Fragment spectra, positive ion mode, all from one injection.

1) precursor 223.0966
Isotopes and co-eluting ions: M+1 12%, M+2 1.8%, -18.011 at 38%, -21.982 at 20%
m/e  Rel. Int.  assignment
73.0289  13  C3H5O2+
79.0545  17  C6H7+
81.0338  28  C5H5O+
91.0540  17  C7H7+
93.0697  37  C7H9+
117.0697  100  C9H9+
119.0855  12  C9H11+
121.0647  26  C8H9O+
131.0854  20  C10H11+ (loss of C2H4O4)
135.0804  23  C9H11O+ (loss of C3H4O3)
149.0234  36  C8H5O3+ (loss of C4H10O)
149.0961  20  C10H13O+ (loss of C2H2O3)
159.0806  16  C11H11O+ (loss of CH2O2 + H2O)
163.0754  22  C10H11O2+ (loss of C2H4O2)
165.0542  23  C9H9O3+ (loss of C3H6O)
177.0907  34  C11H13O2+ (loss of CH2O2)
195.1016  13  C11H15O3+ (loss of CO)
205.0858  15  C12H13O3+ (loss of H2O)
Call: Ion formula C12H15O4+; adduct and structure open. Estimated probability 1.00. Elutes at 386 s. CE 30.

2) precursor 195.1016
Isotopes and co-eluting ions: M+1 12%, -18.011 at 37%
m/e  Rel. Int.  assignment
57.0343  11  C3H5O+
79.0544  17  C6H7+
89.0598  100
93.0697  36  C7H9+
107.0490  12  C7H7O+ (loss of C4H8O2)
107.0855  49  C8H11+ (loss of C3H4O3)
117.0699  37  C9H9+ (loss of C2H6O3)
121.0648  19  C8H9O+ (loss of C3H6O2)
121.1013  18  C9H13+ (loss of C2H2O3)
131.0856  30  C10H11+ (loss of CH2O2 + H2O)
133.0858  25
135.0803  70  C9H11O+ (loss of C2H4O2)
149.0961  47  C10H13O+ (loss of CH2O2)
153.0543  11  C8H9O3+ (loss of C3H6)
153.0905  8  C9H13O2+ (loss of C2H2O)
177.0905  34  C11H13O2+ (loss of H2O)
177.1636  16
195.1013  68  C11H15O3+ precursor
Call: Ion formula C11H15O3+; adduct and structure open. Estimated probability 0.99. Elutes at 385 s. CE 30.

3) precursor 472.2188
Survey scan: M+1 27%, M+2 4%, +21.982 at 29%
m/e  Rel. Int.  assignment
70.0656  100  C4H8N+
87.0441  5  C4H7O2+
89.0597  17
103.0388  18  C4H7O3+
133.0860  10
143.0814  17  C6H11N2O2+
153.1020  13  C8H13N2O+
171.0763  16  C7H11N2O3+
177.1119  3
181.0965  3
188.0700  6  C11H10NO2+
205.0968  5  C11H13N2O2+
268.1295  7  C12H18N3O4+
302.1498  53  C16H20N3O3+
303.1530  5
385.1871  3
426.2154  7
472.2189  28  C23H30N5O6+ precursor
Call: Ion C23H30N5O6+, likely [M+H]+ of C23H29N5O6; structure open. Estimated probability 0.97. Elutes at 390 s. CE 30.

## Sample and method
Instrument: Thermo Scientific Q Exactive Plus
Repository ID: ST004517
